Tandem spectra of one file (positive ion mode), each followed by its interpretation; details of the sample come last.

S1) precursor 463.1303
+++ [above 40% of base peak]: 225.0427 / 299.0615 [C16H13NO3S+•] / 223.0636 [C14H9NO2+•] / 91.0580 [C4H11S+]
++ [10-40%]: 167.0557 / 297.0826 [C20H10FN2+] / 283.0308 [C15H9NO3S+•] / 355.0696 [C19H10F3N2O2+] / 227.0221 [C10H7F2NOS+•] / 285.0103 / 73.0475
+ [below 10%]: 266.9995 / 371.1034 / 281.0500 / 196.0275 / 268.9781 / 303.0209 [C15H6F3N2S+] / 290.3589 / 95.0592 / 359.0256 / 118.9161 / 201.9209
Call: Ion formula C23H22F3N2O3S+; adduct and structure open. Retention 5.6 min.

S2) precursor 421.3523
+++ [above 40% of base peak]: 89.0604 / 239.1488
++ [10-40%]: 133.0862
+ [below 10%]: 91.9640 / 177.1127 / 107.0708 [C4H11O3+] / 356.2033 / 406.6753 / 271.3256 / 315.9879 / 291.1726 / 113.9051
Call: Likely formula C23H48O6 ([M+H]+, ion C23H49O6+). Retention 5.6 min.
Possible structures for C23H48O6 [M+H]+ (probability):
  16% 2-[2-[2-[2-(2-tridecoxyethoxy)ethoxy]ethoxy]ethoxy]ethanol, CCCCCCCCCCCCCOCCOCCOCCOCCOCCO
  8% CCCCCCCCCCCC(C)OCCOCCOCCOCCOCCO (in silico)
  76% other

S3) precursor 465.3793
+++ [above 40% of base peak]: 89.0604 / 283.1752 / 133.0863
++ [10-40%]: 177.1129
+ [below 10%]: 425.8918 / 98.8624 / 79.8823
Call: Likely formula C25H52O7 ([M+H]+, ion C25H53O7+). Likely class: Organooxygen compounds. Retention 5.6 min.
Possible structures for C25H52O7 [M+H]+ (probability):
  18% CCCCCCCCCCCCCOCCOCCOCCOCCOCCOCCO
  9% CCCCCCCCCCCC(C)OCCOCCOCCOCCOCCOCCO (in silico)
  73% other

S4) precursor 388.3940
+++ [above 40% of base peak]: 388.3937 [precursor] / 91.0548 [C7H7+]
++ [10-40%]: 58.0661 [C3H8N+] / 296.3314 [C20H42N+]
+ [below 10%]: 89.0604 / 61.8854 / 122.0070
Call: [M]+ of C27H50N: N-Benzyldimethylstearyl ammonium, CCCCCCCCCCCCCCCCCC[N+](C)(C)Cc1ccccc1, or an isomer much like it. Retention 5.7 min.
Possible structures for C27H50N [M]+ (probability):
  97% N-Benzyldimethylstearyl ammonium, CCCCCCCCCCCCCCCCCC[N+](C)(C)Cc1ccccc1
  3% other

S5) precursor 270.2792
+++ [above 40% of base peak]: 270.2792 [precursor] / 71.0864 [C5H11+]
++ [10-40%]: 158.1540 [C9H20NO+] / 57.0708 [C4H9+]
+ [below 10%]: 74.0608 / 76.9744 / 117.0401
Call: Likely formula C17H35NO ([M+H]+, ion C17H36NO+). Retention 5.8 min.
Possible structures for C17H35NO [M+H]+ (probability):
  28% N,N-bis(2-ethylhexyl)formamide, CCCCC(CC)CN(C=O)CC(CC)CCCC
  6% N,N-dioctylformamide, CCCCCCCCN(C=O)CCCCCCCC
  4% N-octylnonanamide, CCCCCCCCNC(=O)CCCCCCCC
  62% other

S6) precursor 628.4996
+++ [above 40% of base peak]: 89.0601 [C4H9O2+] / 133.0857 [C6H13O3+]
++ [10-40%]: 415.2523 / 628.4970 [precursor] / 177.1117
+ [below 10%]: 87.0445 [C4H7O2+] / 71.0860 [C5H11+] / 611.4714 / 57.0707 / 85.1013
Call: Likely formula C32H66O10 ([M+NH4]+, ion C32H70NO10+). Retention 6.0 min.
Possible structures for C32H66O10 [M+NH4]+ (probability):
  50% CCCCCCCCCCCCCCOCCOCCOCCOCCOCCOCCOCCOCCOCCO
  50% other

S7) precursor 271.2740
+++ [above 40% of base peak]: 71.0863 [C5H11+] / 57.0707 [C4H9+]
++ [10-40%]: 159.1491 [C8H19N2O+] / 271.2756 [precursor]
+ [below 10%]: 146.8311 / 65.9514 / 108.8812
Call: Likely formula C16H34N2O ([M+H]+, ion C16H35N2O+). Likely class: Organonitrogen compounds. Retention 6.2 min.
Possible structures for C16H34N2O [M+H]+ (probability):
  39% N,N-dioctylnitrous amide, CCCCCCCCN(CCCCCCCC)N=O
  11% N,N-bis(2-ethylhexyl)nitrous amide, CCCCC(CC)CN(CC(CC)CCCC)N=O
  50% other

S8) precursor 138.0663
+++ [above 40% of base peak]: 111.0556 [C5H7N2O+] / 138.0662 [precursor]
++ [10-40%]: 97.0403 [C4H5N2O+] / 70.0296 [C3H4NO+] / 56.0504 [C3H6N+] / 97.0765 / 96.0561 [C4H6N3+]
+ [below 10%]: 69.0455 [C3H5N2+] / 121.0762 / 95.0610 [C5H7N2+] / 83.0609 [C4H7N2+] / 80.0502 / 70.0660 / 81.0453 / 94.0658 / 120.0558 / 58.0661
Call: Ion formula C6H8N3O+; adduct and structure open. Retention 6.5 min.

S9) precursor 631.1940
+++ [above 40% of base peak]: 91.0581 [C4H11S+]
++ [10-40%]: 73.0477 / 374.1020 / 358.0677 / 373.1013 / 357.0697 / 372.1034 / 286.0113 / 287.0068 / 356.0694 / 225.0428 [C8H6FN4O3+] / 226.0432 [C9H6F2N3O2+] / 300.0623 / 223.0639 / 224.0648 [C10H8F2N3O+] / 93.0549 [C3H9O3+] / 301.0592 / 285.0101 / 299.0624 / 92.0572 / 227.0419
+ [below 10%]: 167.0562 [C6H7N4O2+] / 355.0693 / 288.0076 / 225.0624 / 302.0608 / 371.1008 / 362.0269
Call: Formula only (level 4): ion C32H29F2N6O4S+; adduct uncertain. Retention 6.7 min.

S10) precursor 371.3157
+++ [above 40% of base peak]: 147.0651 [C6H11O4+] / 129.0547 [C6H9O3+] / 101.0601 [C5H9O2+] / 111.0445 [C6H7O2+]
++ [10-40%]: 71.0863 [C5H11+] / 57.0708 [C4H9+ (piece *CCCC)] / 83.0498 [C5H7O+] / 55.0551 [C4H7+]
+ [below 10%]: 259.1909 [C14H27O4+ (piece *OC(=O)CCCCC(=O)OCC(CC)CCCC)] / 365.2604 / 241.1804 [C14H25O3+ (piece *C(=O)CCCCC(=O)OCC(CC)CCCC)] / 59.0499 [C3H7O+] / 106.1129 / 145.9625 / 255.7401
Call: Di(2-ethylhexyl) adipate, C22H42O4, [M+H]+, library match (level 2). SMILES CCCCC(CC)COC(=O)CCCCC(=O)OCC(CC)CCCC. Retention 6.8 min.

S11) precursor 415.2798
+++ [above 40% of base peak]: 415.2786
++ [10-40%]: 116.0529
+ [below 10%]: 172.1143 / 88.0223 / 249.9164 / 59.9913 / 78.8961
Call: Unknown. Retention 6.8 min.

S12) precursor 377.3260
+++ [above 40% of base peak]: 89.0603 / 195.1229 [C8H19O5+]
++ [10-40%]: 133.0861 / 57.0708 [C4H9+]
+ [below 10%]: 151.0967 [C6H15O4+] / 90.9770 / 177.1120 / 360.0698 / 159.1491 / 94.1132
Call: Likely formula C21H44O5 ([M+H]+, ion C21H45O5+). Likely class: Organooxygen compounds. Retention 6.9 min.
Possible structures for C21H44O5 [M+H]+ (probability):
  28% 2-[2-[2-(2-tridecoxyethoxy)ethoxy]ethoxy]ethanol, CCCCCCCCCCCCCOCCOCCOCCOCCO
  3% 2-[2-[2-[2-(11-methyldodecoxy)ethoxy]ethoxy]ethoxy]ethanol, CC(C)CCCCCCCCCCOCCOCCOCCOCCO
  69% other

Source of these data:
Organism: Solanum tuberosum
Mass spectrometer: Orbitrap
Study design: Potato tubers of several cultivars, mock-inoculated or inoculated with the fungus Colletotrichum coccodes, were profiled by untargeted LC-HRMS/MS. The study looks for constitutive and induced resistance-related metabolites linked to quantitative resistance to black dot.
Material: tuber skin (periderm)
Extract: methanol with 1% acetic acid
Repository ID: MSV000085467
